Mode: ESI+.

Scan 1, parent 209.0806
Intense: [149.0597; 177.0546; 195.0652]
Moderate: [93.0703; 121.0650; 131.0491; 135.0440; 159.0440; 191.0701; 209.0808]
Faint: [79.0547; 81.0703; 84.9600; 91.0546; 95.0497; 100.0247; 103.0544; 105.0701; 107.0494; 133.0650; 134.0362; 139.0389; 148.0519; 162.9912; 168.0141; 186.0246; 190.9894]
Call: Composition C11H13O4+; not identified further. Possibly formed in the source. tR 0.9 min.
Fragment ions: 91.0546 = C7H7+ | 93.0703 = C7H9+ | 107.0494 = C7H7O+ | 121.0650 = C8H9O+ (C3H4O3 lost) | 131.0491 = C9H7O+ (C2H6O3 lost) | 135.0440 = C8H7O2+ (C3H6O2 lost) | 149.0597 = C9H9O2+ (C2H4O2 lost) | 159.0440 = C10H7O2+ (CH6O2 lost) | 177.0546 = C10H9O3+ (CH4O lost) | 191.0701 = C11H11O3+ (H2O lost) | 195.0652 = C10H11O4+ (CH2 lost) | 209.0808 = C11H13O4+ precursor

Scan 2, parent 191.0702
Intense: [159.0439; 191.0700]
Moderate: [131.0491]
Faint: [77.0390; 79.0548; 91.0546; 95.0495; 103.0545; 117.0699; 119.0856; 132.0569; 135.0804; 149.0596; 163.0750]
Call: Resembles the [M+H-H2O]+ spectrum of Sinapyl alcohol (COc1cc(C=CCO)cc(OC)c1O, m/z 193.0859); the precursor differs by -H2. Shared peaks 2, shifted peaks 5. Ion formula C11H11O3+. The formula is firmer than the structure. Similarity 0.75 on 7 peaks. Possibly an in-source product of scan 1. tR 0.9 min.
Fragment ions: 77.0390 = C6H5+ | 79.0548 = C6H7+ | 91.0546 = C7H7+ | 95.0495 = C6H7O+ (C5H4O2 lost) | 103.0545 = C8H7+ (C3H4O3 lost) | 117.0699 = C9H9+ (C2H2O3 lost) | 119.0856 = C9H11+ (C2O3 lost) | 131.0491 = C9H7O+ (C2H4O2 lost) | 135.0804 = C9H11O+ (C2O2 lost) | 149.0596 = C9H9O2+ (C2H2O lost) | 159.0439 = C10H7O2+ (CH4O lost) | 163.0750 = C10H11O2+ (CO lost) | 191.0700 = C11H11O3+ precursor

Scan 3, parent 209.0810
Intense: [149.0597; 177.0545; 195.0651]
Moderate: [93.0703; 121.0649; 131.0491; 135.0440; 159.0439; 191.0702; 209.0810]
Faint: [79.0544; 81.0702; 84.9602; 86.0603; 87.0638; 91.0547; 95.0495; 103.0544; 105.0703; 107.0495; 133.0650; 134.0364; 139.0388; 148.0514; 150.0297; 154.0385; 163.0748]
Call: Composition C11H13O4+; not identified further. Possibly formed in the source. tR 1.0 min.
Fragment ions: 91.0547 = C7H7+ | 93.0703 = C7H9+ | 107.0495 = C7H7O+ | 121.0649 = C8H9O+ (C3H4O3 lost) | 131.0491 = C9H7O+ (C2H6O3 lost) | 135.0440 = C8H7O2+ (C3H6O2 lost) | 149.0597 = C9H9O2+ (C2H4O2 lost) | 159.0439 = C10H7O2+ (CH6O2 lost) | 177.0545 = C10H9O3+ (CH4O lost) | 191.0702 = C11H11O3+ (H2O lost) | 195.0651 = C10H11O4+ (CH2 lost) | 209.0810 = C11H13O4+ precursor

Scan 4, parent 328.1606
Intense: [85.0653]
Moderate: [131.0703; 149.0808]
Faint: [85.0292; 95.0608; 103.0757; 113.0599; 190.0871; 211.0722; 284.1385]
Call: C12H26NO9+; most likely C12H22O9 as [M+NH4]+. No structure assigned. tR 1.0 min.
Fragment ions: 85.0653 = C5H9O+ | 103.0757 = C5H11O2+ | 113.0599 = C6H9O2+ | 131.0703 = C6H11O3+ | 149.0808 = C6H13O4+

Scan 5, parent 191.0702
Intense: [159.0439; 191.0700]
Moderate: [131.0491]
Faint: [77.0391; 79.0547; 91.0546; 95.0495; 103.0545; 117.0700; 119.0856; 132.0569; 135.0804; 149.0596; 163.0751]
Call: Level 3: related to the [M+H-H2O]+ ion of Sinapyl alcohol, COc1cc(C=CCO)cc(OC)c1O, with -H2 (-2.0157 Da). 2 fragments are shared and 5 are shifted. That gives C11H11O3+. The link is tentative. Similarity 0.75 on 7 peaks. Co-elutes with scan 3, which gives this ion as a fragment: possibly formed in the source. tR 1.0 min.
Fragment ions: 77.0391 = C6H5+ | 79.0547 = C6H7+ | 91.0546 = C7H7+ | 95.0495 = C6H7O+ (C5H4O2 lost) | 103.0545 = C8H7+ (C3H4O3 lost) | 117.0700 = C9H9+ (C2H2O3 lost) | 119.0856 = C9H11+ (C2O3 lost) | 131.0491 = C9H7O+ (C2H4O2 lost) | 135.0804 = C9H11O+ (C2O2 lost) | 149.0596 = C9H9O2+ (C2H2O lost) | 159.0439 = C10H7O2+ (CH4O lost) | 163.0751 = C10H11O2+ (CO lost) | 191.0700 = C11H11O3+ precursor

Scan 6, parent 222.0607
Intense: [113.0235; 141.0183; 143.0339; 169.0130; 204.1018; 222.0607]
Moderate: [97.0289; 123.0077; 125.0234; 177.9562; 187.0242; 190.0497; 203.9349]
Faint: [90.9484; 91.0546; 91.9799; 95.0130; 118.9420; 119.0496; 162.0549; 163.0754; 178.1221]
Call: C7H12NO7+; most likely C7H8O7 as [M+NH4]+. No structure assigned. tR 1.0 min.
Fragment ions: 95.0130 = C5H3O2+ | 97.0289 = C5H5O2+ | 113.0235 = C5H5O3+ | 125.0234 = C6H5O3+ (CH7NO4 lost) | 141.0183 = C6H5O4+ (CH7NO3 lost) | 143.0339 = C6H7O4+ (CH5NO3 lost) | 169.0130 = C7H5O5+ (2 H2O + NH3 lost) | 187.0242 = C7H7O6+ (H2O + NH3 lost) | 222.0607 = C7H12NO7+ precursor

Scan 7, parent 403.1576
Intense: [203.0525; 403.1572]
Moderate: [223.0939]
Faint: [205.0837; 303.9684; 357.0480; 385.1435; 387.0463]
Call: C16H28NaO10+; most likely C16H28O10 as [M+Na]+. No structure assigned. tR 1.1 min.
Fragment ions: 203.0525 = C6H12NaO6+ | 223.0939 = C10H16NaO4+ | 403.1572 = C16H28NaO10+ precursor

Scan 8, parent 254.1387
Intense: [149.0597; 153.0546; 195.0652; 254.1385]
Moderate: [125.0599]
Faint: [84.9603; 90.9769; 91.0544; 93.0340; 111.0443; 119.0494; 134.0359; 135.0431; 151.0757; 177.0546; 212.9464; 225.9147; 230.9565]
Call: Composition C13H20NO4+; not identified further. tR 1.1 min.
Fragment ions: 111.0443 = C6H7O2+ | 125.0599 = C7H9O2+ | 149.0597 = C9H9O2+ | 153.0546 = C8H9O3+ | 177.0546 = C10H9O3+ (C3H11NO lost) | 195.0652 = C10H11O4+ (C3H9N lost) | 254.1385 = C13H20NO4+ precursor

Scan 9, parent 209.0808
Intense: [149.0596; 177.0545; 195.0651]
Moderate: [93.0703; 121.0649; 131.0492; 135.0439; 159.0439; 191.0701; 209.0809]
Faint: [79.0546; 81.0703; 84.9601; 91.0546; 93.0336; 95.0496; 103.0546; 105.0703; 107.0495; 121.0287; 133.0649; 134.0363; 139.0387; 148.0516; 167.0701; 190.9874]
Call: Composition C11H13O4+; not identified further. Possibly formed in the source. tR 1.1 min.
Fragment ions: 91.0546 = C7H7+ | 93.0703 = C7H9+ | 107.0495 = C7H7O+ | 121.0649 = C8H9O+ (C3H4O3 lost) | 131.0492 = C9H7O+ (C2H6O3 lost) | 135.0439 = C8H7O2+ (C3H6O2 lost) | 149.0596 = C9H9O2+ (C2H4O2 lost) | 159.0439 = C10H7O2+ (CH6O2 lost) | 177.0545 = C10H9O3+ (CH4O lost) | 191.0701 = C11H11O3+ (H2O lost) | 195.0651 = C10H11O4+ (CH2 lost) | 209.0809 = C11H13O4+ precursor

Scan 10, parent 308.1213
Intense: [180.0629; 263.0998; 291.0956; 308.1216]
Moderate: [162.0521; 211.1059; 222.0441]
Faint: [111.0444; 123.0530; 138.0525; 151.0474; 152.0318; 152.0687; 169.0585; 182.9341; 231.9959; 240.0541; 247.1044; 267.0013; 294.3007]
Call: C12H19N3NaO5+; most likely C12H19N3O5 as [M+Na]+. No structure assigned. tR 1.1 min.
Fragment ions: 111.0444 = C6H7O2+ | 123.0530 = C4H8N2NaO+ | 138.0525 = C5H9NNaO2+ | 151.0474 = C5H8N2NaO2+ | 152.0318 = C5H7NNaO3+ | 152.0687 = C6H11NNaO2+ | 169.0585 = C5H10N2NaO3+ | 180.0629 = C7H11NNaO3+ | 211.1059 = C8H16N2NaO3+ (C4H3NO2 lost) | 263.0998 = C11H16N2NaO4+ (CH3NO lost) | 291.0956 = C12H16N2NaO5+ (NH3 lost) | 308.1216 = C12H19N3NaO5+ precursor
Chance of each structure for C12H19N3O5 [M+Na]+: CC(=O)N1CCCC1C(=O)NC(CCC(N)=O)C(=O)O (in silico) 20% | none of these 80%

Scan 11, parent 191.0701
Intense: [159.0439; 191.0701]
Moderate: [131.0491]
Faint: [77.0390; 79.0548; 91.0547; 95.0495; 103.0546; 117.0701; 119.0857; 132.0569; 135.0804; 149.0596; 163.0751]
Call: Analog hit: Sinapyl alcohol | COc1cc(C=CCO)cc(OC)c1O | [M+H-H2O]+ | delta -2.0157 | -H2. 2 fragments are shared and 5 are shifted. Ion formula C11H11O3+. Treat the relationship as a lead only. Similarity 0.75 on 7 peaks. May be an in-source fragment of scan 9. tR 1.1 min.
Fragment ions: 77.0390 = C6H5+ | 79.0548 = C6H7+ | 91.0547 = C7H7+ | 95.0495 = C6H7O+ (C5H4O2 lost) | 103.0546 = C8H7+ (C3H4O3 lost) | 117.0701 = C9H9+ (C2H2O3 lost) | 119.0857 = C9H11+ (C2O3 lost) | 131.0491 = C9H7O+ (C2H4O2 lost) | 135.0804 = C9H11O+ (C2O2 lost) | 149.0596 = C9H9O2+ (C2H2O lost) | 159.0439 = C10H7O2+ (CH4O lost) | 163.0751 = C10H11O2+ (CO lost) | 191.0701 = C11H11O3+ precursor

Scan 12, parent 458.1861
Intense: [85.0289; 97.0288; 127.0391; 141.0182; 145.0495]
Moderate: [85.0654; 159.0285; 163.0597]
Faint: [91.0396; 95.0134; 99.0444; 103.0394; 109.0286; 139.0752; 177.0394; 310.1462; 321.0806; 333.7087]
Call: C17H32NO13+; most likely C17H28O13 as [M+NH4]+. No structure assigned. tR 1.2 min.
Fragment ions: 85.0289 = C4H5O2+ | 85.0654 = C5H9O+ | 91.0396 = C3H7O3+ | 95.0134 = C5H3O2+ | 97.0288 = C5H5O2+ | 99.0444 = C5H7O2+ | 103.0394 = C4H7O3+ | 109.0286 = C6H5O2+ | 127.0391 = C6H7O3+ | 141.0182 = C6H5O4+ | 145.0495 = C6H9O4+ | 159.0285 = C6H7O5+ | 163.0597 = C6H11O5+ | 177.0394 = C6H9O6+

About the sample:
Species: Stachytarpheta cayennensis
Acquired on: Q Exactive
Extract: methanol-water (4:1)
Method: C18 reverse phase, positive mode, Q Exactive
Latitude and longitude as deposited: 21.64 N, 158.05 W
Material: plant
Project: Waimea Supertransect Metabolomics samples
